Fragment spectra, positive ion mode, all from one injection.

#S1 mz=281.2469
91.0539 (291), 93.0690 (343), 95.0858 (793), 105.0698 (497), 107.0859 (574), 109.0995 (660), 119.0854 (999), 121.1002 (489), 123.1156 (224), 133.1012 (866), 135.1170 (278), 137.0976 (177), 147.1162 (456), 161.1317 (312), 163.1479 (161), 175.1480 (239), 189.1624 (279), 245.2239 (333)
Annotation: Ion formula C18H33O2+; adduct and structure open. Likely class: Fatty Acyls. Confidence 1.00. RT = 475 s.
Peak assignments: 91.0539 C7H7+; 93.0690 C7H9+; 95.0858 C7H11+; 105.0698 C8H9+; 107.0859 C8H11+; 119.0854 C9H11+; 121.1002 C9H13+; 123.1156 C9H15+; 133.1012 C10H13+; 135.1170 C10H15+; 147.1162 C11H15+; 163.1479 C12H19+; 245.2239 C18H29+ (loss of 2 H2O)

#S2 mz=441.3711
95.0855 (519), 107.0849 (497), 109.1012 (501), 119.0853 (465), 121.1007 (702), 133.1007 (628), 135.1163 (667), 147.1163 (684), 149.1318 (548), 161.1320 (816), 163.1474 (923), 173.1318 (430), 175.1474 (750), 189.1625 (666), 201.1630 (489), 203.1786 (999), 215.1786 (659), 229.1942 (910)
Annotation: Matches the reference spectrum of Soyaspongenol C. Formula C30H48O2, ion [M+H]+, structure CC1(CO)C(O)CCC2(C)C1CCC1(C)C2CC=C2C3CC(C)(C)C=CC3(C)CCC21C. Compound class: Lipids and lipid-like molecules > Prenol lipids. RT = 440 s.
Peak assignments: 95.0855 C7H11+; 107.0849 C8H11+; 109.1012 C8H13+; 119.0853 C9H11+; 121.1007 C9H13+; 133.1007 C10H13+; 135.1163 C10H15+; 147.1163 C11H15+; 149.1318 C11H17+; 161.1320 C12H17+; 163.1474 C12H19+; 173.1318 C13H17+; 175.1474 C13H19+; 189.1625 C14H21+; 201.1630 C15H21+; 203.1786 C15H23+; 215.1786 C16H23+; 229.1942 C17H25+

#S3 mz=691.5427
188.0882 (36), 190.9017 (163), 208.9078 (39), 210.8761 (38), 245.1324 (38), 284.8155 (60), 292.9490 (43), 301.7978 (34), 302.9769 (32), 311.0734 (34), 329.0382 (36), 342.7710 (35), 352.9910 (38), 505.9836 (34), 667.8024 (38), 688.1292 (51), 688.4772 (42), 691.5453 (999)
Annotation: No confident match or formula. RT = 626 s

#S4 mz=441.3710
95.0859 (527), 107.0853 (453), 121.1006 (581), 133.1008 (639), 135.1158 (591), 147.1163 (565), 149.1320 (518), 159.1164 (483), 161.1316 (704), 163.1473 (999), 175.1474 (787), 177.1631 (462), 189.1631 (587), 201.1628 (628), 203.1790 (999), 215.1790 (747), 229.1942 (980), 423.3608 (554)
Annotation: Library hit: Soyaspongenol C; C30H48O2; [M+H]+; CC1(C)C=CC2(C)CCC3(C)C(=CCC4C5(C)CCC(O)C(C)(CO)C5CCC43C)C2C1. Belongs to Lipids and lipid-like molecules > Prenol lipids. RT = 439 s.
Peak assignments: 95.0859 C7H11+; 107.0853 C8H11+; 121.1006 C9H13+; 133.1008 C10H13+; 135.1158 C10H15+; 147.1163 C11H15+; 149.1320 C11H17+; 159.1164 C12H15+; 161.1316 C12H17+; 163.1473 C12H19+; 175.1474 C13H19+; 177.1631 C13H21+; 189.1631 C14H21+; 201.1628 C15H21+; 203.1790 C15H23+; 215.1790 C16H23+; 229.1942 C17H25+; 423.3608 C30H47O+ (loss of H2O)

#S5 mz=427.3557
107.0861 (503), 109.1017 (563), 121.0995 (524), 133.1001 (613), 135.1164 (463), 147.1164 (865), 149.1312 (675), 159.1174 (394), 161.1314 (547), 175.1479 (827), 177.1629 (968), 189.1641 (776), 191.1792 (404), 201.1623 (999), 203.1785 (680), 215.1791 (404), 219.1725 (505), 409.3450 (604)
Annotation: Ion formula C29H47O2+; adduct and structure open. Confidence 1.00. RT = 437 s.
Peak assignments: 107.0861 C8H11+; 109.1017 C8H13+; 133.1001 C10H13+; 135.1164 C10H15+; 147.1164 C11H15+; 149.1312 C11H17+; 159.1174 C12H15+; 161.1314 C12H17+; 175.1479 C13H19+; 177.1629 C13H21+; 189.1641 C14H21+; 191.1792 C14H23+; 201.1623 C15H21+; 203.1785 C15H23+; 215.1791 C16H23+; 219.1725 C15H23O+; 409.3450 C29H45O+ (loss of H2O)

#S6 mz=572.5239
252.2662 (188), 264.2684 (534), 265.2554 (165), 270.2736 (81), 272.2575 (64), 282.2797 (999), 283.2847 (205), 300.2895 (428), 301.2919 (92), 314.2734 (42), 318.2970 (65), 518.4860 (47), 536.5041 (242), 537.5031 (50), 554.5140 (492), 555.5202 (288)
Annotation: C34H70NO5+; most likely C34H69NO5 as [M+H]+. No structure assigned. Confidence 0.98. RT = 588 s.
Peak assignments: 252.2662 C17H34N+; 264.2684 C18H34N+; 272.2575 C16H34NO2+; 282.2797 C18H36NO+; 300.2895 C18H38NO2+; 318.2970 C18H40NO3+; 536.5041 C34H66NO3+ (loss of 2 H2O); 554.5140 C34H68NO4+ (loss of H2O)

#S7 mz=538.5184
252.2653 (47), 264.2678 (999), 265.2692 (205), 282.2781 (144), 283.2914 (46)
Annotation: [M+H]+ of Cer 18:1;O2/16:0, C34H67NO3 (rule-based lipid annotation). Double-bond positions are not determined. RT = 631 s.
Peak assignments: 264.2678 C18H34N+; 282.2781 C18H36NO+

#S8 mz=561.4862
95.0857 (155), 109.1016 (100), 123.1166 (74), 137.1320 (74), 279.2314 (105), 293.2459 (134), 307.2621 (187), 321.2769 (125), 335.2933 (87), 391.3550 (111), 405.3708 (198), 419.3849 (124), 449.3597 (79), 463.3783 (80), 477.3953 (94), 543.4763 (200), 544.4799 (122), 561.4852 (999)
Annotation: Ion formula C36H65O4+; adduct and structure open. Likely class: Fatty Acyls. Confidence 0.99. RT = 481 s.
Peak assignments: 95.0857 C7H11+; 109.1016 C8H13+; 123.1166 C9H15+; 137.1320 C10H17+; 279.2314 C18H31O2+; 293.2459 C19H33O2+; 307.2621 C20H35O2+; 321.2769 C21H37O2+; 335.2933 C22H39O2+; 391.3550 C26H47O2+; 405.3708 C27H49O2+; 419.3849 C28H51O2+; 449.3597 C28H49O4+; 463.3783 C29H51O4+ (loss of C7H14); 477.3953 C30H53O4+ (loss of C6H12); 543.4763 C36H63O3+ (loss of H2O); 561.4852 C36H65O4+ (precursor)

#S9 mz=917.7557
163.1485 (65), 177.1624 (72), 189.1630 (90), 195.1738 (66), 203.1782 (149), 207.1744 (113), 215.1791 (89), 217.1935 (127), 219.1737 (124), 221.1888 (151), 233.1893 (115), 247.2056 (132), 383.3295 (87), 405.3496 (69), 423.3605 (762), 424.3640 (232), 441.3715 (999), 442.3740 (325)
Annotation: Ion formula C60H101O6+; adduct and structure open. Likely class: Prenol lipids. Confidence 0.97. RT = 439 s.
Peak assignments: 163.1485 C12H19+; 177.1624 C13H21+; 189.1630 C14H21+; 195.1738 C13H23O+; 203.1782 C15H23+; 207.1744 C14H23O+; 215.1791 C16H23+; 217.1935 C16H25+; 219.1737 C15H23O+; 221.1888 C15H25O+; 233.1893 C16H25O+; 247.2056 C17H27O+; 383.3295 C27H43O+; 405.3496 C30H45+; 423.3605 C30H47O+; 441.3715 C30H49O2+

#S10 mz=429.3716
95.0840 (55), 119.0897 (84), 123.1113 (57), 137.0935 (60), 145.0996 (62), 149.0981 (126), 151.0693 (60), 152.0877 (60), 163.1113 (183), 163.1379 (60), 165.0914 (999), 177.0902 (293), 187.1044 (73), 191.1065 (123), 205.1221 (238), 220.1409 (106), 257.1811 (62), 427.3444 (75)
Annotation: Ion formula C29H49O2+; adduct and structure open. Confidence 0.99. RT = 593 s.
Peak assignments: 145.0996 C11H13+; 163.1113 C11H15O+; 165.0914 C10H13O2+; 177.0902 C11H13O2+; 191.1065 C12H15O2+; 205.1221 C13H17O2+

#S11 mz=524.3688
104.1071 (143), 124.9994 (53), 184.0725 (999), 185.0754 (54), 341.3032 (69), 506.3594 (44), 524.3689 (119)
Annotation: Lipid: LPC 18:0 (C26H54NO7P, [M+H]+). The spectrum gives chain length, not branching or attachment site. RT = 432 s.
Peak assignments: 104.1071 C5H14NO+; 124.9994 C2H6O4P+; 184.0725 C5H15NO4P+; 341.3032 C21H41O3+; 506.3594 C26H53NO6P+ (loss of H2O); 524.3689 C26H55NO7P+ (precursor)

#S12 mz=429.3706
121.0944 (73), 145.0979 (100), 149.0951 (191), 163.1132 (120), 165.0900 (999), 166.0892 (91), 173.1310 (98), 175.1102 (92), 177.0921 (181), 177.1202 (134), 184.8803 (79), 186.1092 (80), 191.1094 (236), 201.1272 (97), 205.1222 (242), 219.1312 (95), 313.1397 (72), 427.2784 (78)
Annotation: Ion formula C29H49O2+; adduct and structure open. Confidence 0.97. RT = 585 s.
Peak assignments: 149.0951 C10H13O+; 165.0900 C10H13O2+; 173.1310 C13H17+; 175.1102 C12H15O+; 201.1272 C14H17O+; 205.1222 C13H17O2+

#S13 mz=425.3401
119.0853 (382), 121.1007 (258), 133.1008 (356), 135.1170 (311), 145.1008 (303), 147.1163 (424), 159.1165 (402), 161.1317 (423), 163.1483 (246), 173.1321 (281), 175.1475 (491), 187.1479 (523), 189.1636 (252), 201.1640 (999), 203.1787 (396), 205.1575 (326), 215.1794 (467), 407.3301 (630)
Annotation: Ion formula C29H45O2+; adduct and structure open. Confidence 1.00. RT = 502 s.
Peak assignments: 119.0853 C9H11+; 121.1007 C9H13+; 133.1008 C10H13+; 135.1170 C10H15+; 145.1008 C11H13+; 147.1163 C11H15+; 159.1165 C12H15+; 161.1317 C12H17+; 163.1483 C12H19+; 173.1321 C13H17+; 175.1475 C13H19+; 187.1479 C14H19+; 189.1636 C14H21+; 201.1640 C15H21+; 203.1787 C15H23+; 205.1575 C14H21O+; 215.1794 C16H23+; 407.3301 C29H43O+ (loss of H2O)

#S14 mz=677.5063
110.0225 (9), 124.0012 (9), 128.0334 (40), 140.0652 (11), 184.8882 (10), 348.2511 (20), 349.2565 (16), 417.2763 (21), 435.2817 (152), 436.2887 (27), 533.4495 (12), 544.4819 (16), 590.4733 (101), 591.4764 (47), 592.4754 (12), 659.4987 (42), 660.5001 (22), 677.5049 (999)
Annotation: C37H70N2NaO7+; most likely C37H70N2O7 as [M+Na]+. No structure assigned. Likely class: Carboxylic acids and derivatives. Confidence 0.96. RT = 598 s.
Peak assignments: 110.0225 C5H4NO2+; 124.0012 C3H3NNaO3+; 128.0334 C5H6NO3+; 349.2565 C18H37O6+; 435.2817 C22H40N2NaO5+; 659.4987 C37H68N2NaO6+ (loss of H2O); 677.5049 C37H70N2NaO7+ (precursor)
Possible structures for C37H70N2O7 [M+Na]+ (probability): 0.48 CC(C)CCCCCCCCCCCC(=O)OC(CCCCCCCCCCCC(C)C)CC(=O)NCC(=O)NC(CO)C(=O)O; 0.07 NAGlySer 15:0/17:0, CCCCCCCCCCCCCCC(=O)OC(CCCCCCCC)CCCCCCCC(=O)NCC(=O)NC(CO)C(=O)O; 0.05 CCCC(C)CCCCCCCCCC(CC(=O)NCC(=O)NC(CO)C(=O)O)OC(=O)CCCCCCCCCCCC(C)C; 0.40 other

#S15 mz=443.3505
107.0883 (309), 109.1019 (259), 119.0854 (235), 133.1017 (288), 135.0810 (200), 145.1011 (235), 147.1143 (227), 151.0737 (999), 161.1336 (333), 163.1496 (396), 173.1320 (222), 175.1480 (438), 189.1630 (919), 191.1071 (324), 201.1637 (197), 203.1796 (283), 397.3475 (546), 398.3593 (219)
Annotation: Ion formula C29H47O3+; adduct and structure open. Confidence 0.94. RT = 461 s.
Peak assignments: 109.1019 C8H13+; 119.0854 C9H11+; 133.1017 C10H13+; 135.0810 C9H11O+; 145.1011 C11H13+; 151.0737 C9H11O2+; 173.1320 C13H17+; 175.1480 C13H19+; 189.1630 C14H21+; 191.1071 C12H15O2+; 201.1637 C15H21+; 203.1796 C15H23+; 397.3475 C28H45O+ (loss of CH2O2)

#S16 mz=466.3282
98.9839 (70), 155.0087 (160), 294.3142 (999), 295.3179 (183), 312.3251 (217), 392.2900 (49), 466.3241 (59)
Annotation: C23H49NO6P+; most likely C23H48NO6P as [M+H]+. No structure assigned. Likely class: Glycerophospholipids. Confidence 0.97. RT = 436 s.
Peak assignments: 98.9839 H4O4P+; 294.3142 C20H40N+; 312.3251 C20H42NO+; 392.2900 C20H43NO4P+ (loss of C3H6O2); 466.3241 C23H49NO6P+ (precursor)
Possible structures for C23H48NO6P [M+H]+ (probability): 0.09 CCCCCCCCC=CCCCCCCCCNCCOP(=O)(O)OCC(O)CO (in silico); 0.91 other

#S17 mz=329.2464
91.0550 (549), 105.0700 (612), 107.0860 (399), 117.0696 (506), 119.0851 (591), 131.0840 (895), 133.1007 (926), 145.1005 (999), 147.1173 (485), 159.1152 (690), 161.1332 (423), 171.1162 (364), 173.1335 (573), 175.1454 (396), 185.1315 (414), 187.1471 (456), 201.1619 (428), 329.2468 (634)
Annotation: [M+H]+ of C22H32O2. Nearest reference: FA 22:6; the fit is partial. Double-bond position and branching are not determined. (fatty acid). RT = 466 s.
Peak assignments: 91.0550 C7H7+; 105.0700 C8H9+; 107.0860 C8H11+; 117.0696 C9H9+; 119.0851 C9H11+; 131.0840 C10H11+; 133.1007 C10H13+; 145.1005 C11H13+; 147.1173 C11H15+; 159.1152 C12H15+; 161.1332 C12H17+; 171.1162 C13H15+; 185.1315 C14H17+; 187.1471 C14H19+; 201.1619 C15H21+; 329.2468 C22H33O2+ (precursor)

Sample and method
Organism or sample type: Mus musculus
MS platform: impact
Extract: methanol-water (1:1)
Health: healthy
Material: caecum tissue
Method: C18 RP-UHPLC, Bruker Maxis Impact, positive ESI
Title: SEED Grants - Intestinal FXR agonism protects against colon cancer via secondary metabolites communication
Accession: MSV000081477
